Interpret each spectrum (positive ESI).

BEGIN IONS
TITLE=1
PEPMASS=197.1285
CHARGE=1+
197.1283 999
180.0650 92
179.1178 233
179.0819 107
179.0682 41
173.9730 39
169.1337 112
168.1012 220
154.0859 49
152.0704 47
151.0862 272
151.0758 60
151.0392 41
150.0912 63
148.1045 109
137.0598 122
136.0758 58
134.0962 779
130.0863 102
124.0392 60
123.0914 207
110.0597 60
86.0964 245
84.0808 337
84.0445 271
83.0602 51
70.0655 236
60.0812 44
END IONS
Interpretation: Composition C10H17N2O2+; not identified further. Retention 1.3 min.
Fragment ions: 197.1283 C10H17N2O2+ precursor; 179.1178 C10H15N2O+ (loss of H2O); 169.1337 C9H17N2O+ (loss of CO); 168.1012 C9H14NO2+ (loss of CH3N); 154.0859 C8H12NO2+ (loss of C2H5N); 152.0704 C8H10NO2+ (loss of C2H7N); 151.0862 C8H11N2O+ (loss of C2H6O); 151.0758 C9H11O2+ (loss of CH6N2); 150.0912 C9H12NO+ (loss of CH5NO); 137.0598 C8H9O2+ (loss of C2H8N2); 136.0758 C8H10NO+ (loss of C2H7NO); 134.0962 C9H12N+ (loss of CH5NO2); 130.0863 C6H12NO2+ (loss of C4H5N); 124.0392 C6H6NO2+ (loss of C4H11N); 123.0914 C7H11N2+ (loss of C3H6O2); 110.0597 C6H8NO+ (loss of C4H9NO); 86.0964 C5H12N+; 84.0808 C5H10N+; 84.0445 C4H6NO+; 83.0602 C4H7N2+; 70.0655 C4H8N+; 60.0812 C3H10N+

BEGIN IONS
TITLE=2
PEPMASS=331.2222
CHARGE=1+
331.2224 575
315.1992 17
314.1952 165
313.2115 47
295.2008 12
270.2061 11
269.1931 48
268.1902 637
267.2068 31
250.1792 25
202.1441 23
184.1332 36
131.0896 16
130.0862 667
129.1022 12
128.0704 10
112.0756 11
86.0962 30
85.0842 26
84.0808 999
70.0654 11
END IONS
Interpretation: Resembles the [M+H]+ spectrum of Lys-C8:0 (CCCCCCCC(=O)NC(CCCCN)C(=O)O, m/z 273.2173); the precursor differs by +C2H2O2. Formula C16H30N2O5, [M+H]+. The link is tentative. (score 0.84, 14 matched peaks). Retention 1.3 min.
Fragment ions: 331.2224 C16H31N2O5+ precursor; 314.1952 C16H28NO5+ (loss of NH3); 313.2115 C16H29N2O4+ (loss of H2O); 268.1902 C15H26NO3+ (loss of CH5NO2); 202.1441 C10H20NO3+; 184.1332 C10H18NO2+; 130.0862 C6H12NO2+; 129.1022 C6H13N2O+; 128.0704 C6H10NO2+; 112.0756 C6H10NO+; 86.0962 C5H12N+; 84.0808 C5H10N+; 70.0654 C4H8N+

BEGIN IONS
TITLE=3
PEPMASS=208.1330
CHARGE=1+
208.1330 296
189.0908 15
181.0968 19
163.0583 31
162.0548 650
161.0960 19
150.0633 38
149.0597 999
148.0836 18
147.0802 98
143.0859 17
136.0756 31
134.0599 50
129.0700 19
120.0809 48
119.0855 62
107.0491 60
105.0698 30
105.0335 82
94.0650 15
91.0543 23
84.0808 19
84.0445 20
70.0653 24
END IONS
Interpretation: Composition C12H18NO2+; not identified further. Retention 1.6 min.
Fragment ions: 208.1330 C12H18NO2+ precursor; 149.0597 C9H9O2+ (loss of C3H9N); 147.0802 C10H11O+ (loss of C2H7NO); 134.0599 C8H8NO+ (loss of C4H10O); 120.0809 C8H10N+ (loss of C4H8O2); 119.0855 C9H11+ (loss of C3H7NO2); 107.0491 C7H7O+; 105.0335 C7H5O+

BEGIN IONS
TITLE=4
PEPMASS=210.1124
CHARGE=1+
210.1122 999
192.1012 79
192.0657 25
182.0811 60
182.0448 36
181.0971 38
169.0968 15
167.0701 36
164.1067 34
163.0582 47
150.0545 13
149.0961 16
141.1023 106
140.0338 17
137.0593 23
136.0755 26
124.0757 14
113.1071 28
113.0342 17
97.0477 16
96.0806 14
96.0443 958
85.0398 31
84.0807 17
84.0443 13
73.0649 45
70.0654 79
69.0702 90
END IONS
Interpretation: Tentative composition C11H16NO3+. Retention 1.2 min.
Chance of each structure for C11H15NO3 [M+H]+: 6-(4-oxo-1-pyridinyl)hexanoic acid, O=C(O)CCCCCn1ccc(=O)cc1 (0.11); 6-pyridin-3-yloxyhexanoic acid, O=C(O)CCCCCOc1cccnc1 (0.05); none of these (0.84)
Fragment ions: 210.1122 C11H16NO3+ precursor; 192.1012 C11H14NO2+ (loss of H2O); 182.0811 C9H12NO3+ (loss of C2H4); 96.0443 C5H6NO+; 73.0649 C4H9O+; 70.0654 C4H8N+; 69.0702 C5H9+

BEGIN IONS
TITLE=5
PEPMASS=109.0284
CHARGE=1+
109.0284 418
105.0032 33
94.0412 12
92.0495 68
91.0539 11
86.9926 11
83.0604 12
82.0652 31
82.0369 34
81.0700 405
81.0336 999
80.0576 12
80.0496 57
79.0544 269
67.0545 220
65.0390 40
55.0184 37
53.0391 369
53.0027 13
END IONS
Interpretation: Composition C6H5O2+; not identified further. Retention 1.2 min.
Chance of each structure: 5-Hydroxymethyl-2-furancarboxaldehyde, O=Cc1ccc(CO)o1 as [M+H-H2O]+ (0.42); 1,4-benzoquinone, O=C1C=CC(=O)C=C1 as [M+H]+ (0.04); none of these (0.54)
Fragment ions: 109.0284 C6H5O2+ precursor; 81.0336 C5H5O+ (loss of CO); 65.0390 C5H5+ (loss of CO2); 53.0391 C4H5+ (loss of C2O2)

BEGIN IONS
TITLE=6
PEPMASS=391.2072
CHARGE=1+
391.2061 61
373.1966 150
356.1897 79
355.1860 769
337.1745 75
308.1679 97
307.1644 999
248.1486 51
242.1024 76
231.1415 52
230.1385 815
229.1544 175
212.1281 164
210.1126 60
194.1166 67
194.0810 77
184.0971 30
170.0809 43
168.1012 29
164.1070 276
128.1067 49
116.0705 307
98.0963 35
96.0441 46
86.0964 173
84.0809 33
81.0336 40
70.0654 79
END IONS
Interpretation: Ion C17H31N2O8+, likely [M+H]+ of C17H30N2O8; structure open. Class: Carboxylic acids and derivatives. Retention 1.3 min.
Chance of each structure for C17H30N2O8 [M+H]+: CC(C)CC(NCC(=O)C(O)C(O)C(O)CO)C(=O)N1CCCC1C(=O)O (in silico) (0.15); none of these (0.85)
Fragment ions: 391.2061 C17H31N2O8+ precursor; 373.1966 C17H29N2O7+ (loss of H2O); 355.1860 C17H27N2O6+ (loss of 2 H2O); 337.1745 C17H25N2O5+ (loss of 3 H2O); 307.1644 C16H23N2O4+ (loss of CH8O4); 248.1486 C11H22NO5+; 242.1024 C11H16NO5+; 230.1385 C11H20NO4+; 229.1544 C11H21N2O3+; 212.1281 C11H18NO3+; 210.1126 C11H16NO3+; 194.1166 C11H16NO2+; 194.0810 C10H12NO3+; 170.0809 C8H12NO3+; 164.1070 C10H14NO+; 128.1067 C7H14NO+; 116.0705 C5H10NO2+; 96.0441 C5H6NO+; 86.0964 C5H12N+; 81.0336 C5H5O+; 70.0654 C4H8N+

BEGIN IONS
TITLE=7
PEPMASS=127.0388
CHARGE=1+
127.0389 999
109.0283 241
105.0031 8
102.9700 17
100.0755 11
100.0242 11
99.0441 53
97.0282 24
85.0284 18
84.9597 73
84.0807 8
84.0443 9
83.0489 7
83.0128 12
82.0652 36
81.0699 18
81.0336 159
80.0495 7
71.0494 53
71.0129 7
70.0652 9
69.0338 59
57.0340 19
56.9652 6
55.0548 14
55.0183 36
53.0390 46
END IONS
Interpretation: Composition C6H7O3+; not identified further. Retention 1.6 min.
Fragment ions: 127.0389 C6H7O3+ precursor; 109.0283 C6H5O2+ (loss of H2O); 99.0441 C5H7O2+ (loss of CO); 97.0282 C5H5O2+ (loss of CH2O); 85.0284 C4H5O2+ (loss of C2H2O); 83.0128 C4H3O2+ (loss of C2H4O); 81.0336 C5H5O+ (loss of CH2O2); 71.0494 C4H7O+ (loss of C2O2); 69.0338 C4H5O+ (loss of C2H2O2); 57.0340 C3H5O+ (loss of C3H2O2); 55.0548 C4H7+ (loss of C2O3); 55.0183 C3H3O+ (loss of C3H4O2); 53.0390 C4H5+ (loss of C2H2O3)

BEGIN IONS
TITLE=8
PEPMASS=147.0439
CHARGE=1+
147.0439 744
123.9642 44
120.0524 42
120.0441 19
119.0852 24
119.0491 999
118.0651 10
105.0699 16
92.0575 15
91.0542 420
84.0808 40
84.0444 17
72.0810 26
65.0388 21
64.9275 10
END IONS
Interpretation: Composition C9H7O2+; not identified further. Retention 1.6 min.
Fragment ions: 147.0439 C9H7O2+ precursor; 119.0491 C8H7O+ (loss of CO); 91.0542 C7H7+ (loss of C2O2)

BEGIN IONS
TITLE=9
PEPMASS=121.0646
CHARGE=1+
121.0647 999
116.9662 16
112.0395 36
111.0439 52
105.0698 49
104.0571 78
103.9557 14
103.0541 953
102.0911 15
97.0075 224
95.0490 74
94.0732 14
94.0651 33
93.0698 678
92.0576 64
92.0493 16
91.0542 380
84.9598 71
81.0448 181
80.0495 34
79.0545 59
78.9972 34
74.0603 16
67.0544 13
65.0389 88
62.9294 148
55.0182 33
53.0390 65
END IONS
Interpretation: Composition C8H9O+; not identified further. Retention 1.7 min.
Fragment ions: 121.0647 C8H9O+ precursor; 103.0541 C8H7+ (loss of H2O); 95.0490 C6H7O+ (loss of C2H2); 93.0698 C7H9+ (loss of CO); 91.0542 C7H7+ (loss of CH2O); 79.0545 C6H7+ (loss of C2H2O); 65.0389 C5H5+ (loss of C3H4O); 53.0390 C4H5+ (loss of C4H4O)

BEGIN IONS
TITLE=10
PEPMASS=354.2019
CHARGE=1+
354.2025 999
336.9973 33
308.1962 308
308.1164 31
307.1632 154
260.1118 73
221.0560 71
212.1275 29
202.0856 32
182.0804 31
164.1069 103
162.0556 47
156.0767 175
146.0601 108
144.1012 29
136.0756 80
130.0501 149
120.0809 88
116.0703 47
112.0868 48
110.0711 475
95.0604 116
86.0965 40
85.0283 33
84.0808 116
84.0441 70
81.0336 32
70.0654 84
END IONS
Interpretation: Ion C17H28N3O5+, likely [M+H]+ of C17H27N3O5; structure open. Retention 1.3 min.
Chance of each structure for C17H27N3O5 [M+H]+: O=C(O)CCCCCCCCCC(=O)NC(Cc1cnc[nH]1)C(=O)O (in silico) (0.22); none of these (0.78)
Fragment ions: 354.2025 C17H28N3O5+ precursor; 308.1962 C16H26N3O3+ (loss of CH2O2); 212.1275 C11H18NO3+; 182.0804 C9H12NO3+; 164.1069 C10H14NO+; 162.0556 C9H8NO2+; 156.0767 C6H10N3O2+; 146.0601 C9H8NO+; 144.1012 C7H14NO2+; 136.0756 C8H10NO+; 130.0501 C5H8NO3+; 120.0809 C8H10N+; 116.0703 C5H10NO2+; 112.0868 C5H10N3+; 110.0711 C5H8N3+; 95.0604 C5H7N2+; 86.0965 C5H12N+; 85.0283 C4H5O2+; 84.0808 C5H10N+; 84.0441 C4H6NO+; 81.0336 C5H5O+; 70.0654 C4H8N+

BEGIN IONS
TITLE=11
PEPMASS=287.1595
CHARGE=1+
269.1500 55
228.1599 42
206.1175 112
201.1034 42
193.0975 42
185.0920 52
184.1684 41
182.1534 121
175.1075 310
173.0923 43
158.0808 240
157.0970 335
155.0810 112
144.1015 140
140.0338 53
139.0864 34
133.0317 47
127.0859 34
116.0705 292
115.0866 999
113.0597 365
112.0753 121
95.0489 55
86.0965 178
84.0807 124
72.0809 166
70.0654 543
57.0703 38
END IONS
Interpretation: Ion C13H23N2O5+, likely [M+H]+ of C13H22N2O5; structure open. Class: Carboxylic acids and derivatives. Retention 1.2 min.
Chance of each structure for C13H22N2O5 [M+H]+: CC(=O)NC(CCCNC(=O)C=C(C)CCO)C(=O)O (in silico) (0.10); none of these (0.90)
Fragment ions: 269.1500 C13H21N2O4+ (loss of H2O); 228.1599 C12H22NO3+ (loss of CHNO2); 206.1175 C12H16NO2+ (loss of CH7NO3); 193.0975 C10H13N2O2+ (loss of C3H10O3); 185.0920 C8H13N2O3+; 182.1534 C11H20NO+; 175.1075 C7H15N2O3+; 173.0923 C7H13N2O3+; 158.0808 C7H12NO3+; 157.0970 C7H13N2O2+; 155.0810 C7H11N2O2+; 144.1015 C7H14NO2+; 140.0338 C6H6NO3+; 116.0705 C5H10NO2+; 115.0866 C5H11N2O+; 113.0597 C6H9O2+; 112.0753 C6H10NO+; 95.0489 C6H7O+; 86.0965 C5H12N+; 84.0807 C5H10N+; 72.0809 C4H10N+; 70.0654 C4H8N+

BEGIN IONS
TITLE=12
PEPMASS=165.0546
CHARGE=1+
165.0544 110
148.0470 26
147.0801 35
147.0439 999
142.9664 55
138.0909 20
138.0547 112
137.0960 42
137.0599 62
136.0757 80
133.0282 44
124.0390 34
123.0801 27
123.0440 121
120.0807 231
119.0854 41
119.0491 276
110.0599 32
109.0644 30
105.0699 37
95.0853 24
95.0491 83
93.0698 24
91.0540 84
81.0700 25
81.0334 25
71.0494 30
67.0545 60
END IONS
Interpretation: Precursor ion composition C9H9O3+; no structure assigned. Retention 1.2 min.
Fragment ions: 165.0544 C9H9O3+ precursor; 147.0439 C9H7O2+ (loss of H2O); 137.0599 C8H9O2+ (loss of CO); 133.0282 C8H5O2+ (loss of CH4O); 123.0440 C7H7O2+ (loss of C2H2O); 119.0491 C8H7O+ (loss of CH2O2); 95.0491 C6H7O+ (loss of C3H2O2); 91.0540 C7H7+ (loss of C2H2O3); 67.0545 C5H7+ (loss of C4H2O3)

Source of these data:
Source given for the study: C57BL/6N
Acquired on: Q Exactive
Study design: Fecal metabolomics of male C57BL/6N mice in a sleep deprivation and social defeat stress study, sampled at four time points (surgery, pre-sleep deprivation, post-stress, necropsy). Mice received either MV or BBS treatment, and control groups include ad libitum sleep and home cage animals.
Run details: latitude and longitude as deposited: 42.06 N, 87.67 W; time: pre sleep deprivation; extract: methanol-water (1:1); method: C18 reverse phase, positive mode, Q Exactive; material: control food
Study: ONR Primary - Stool
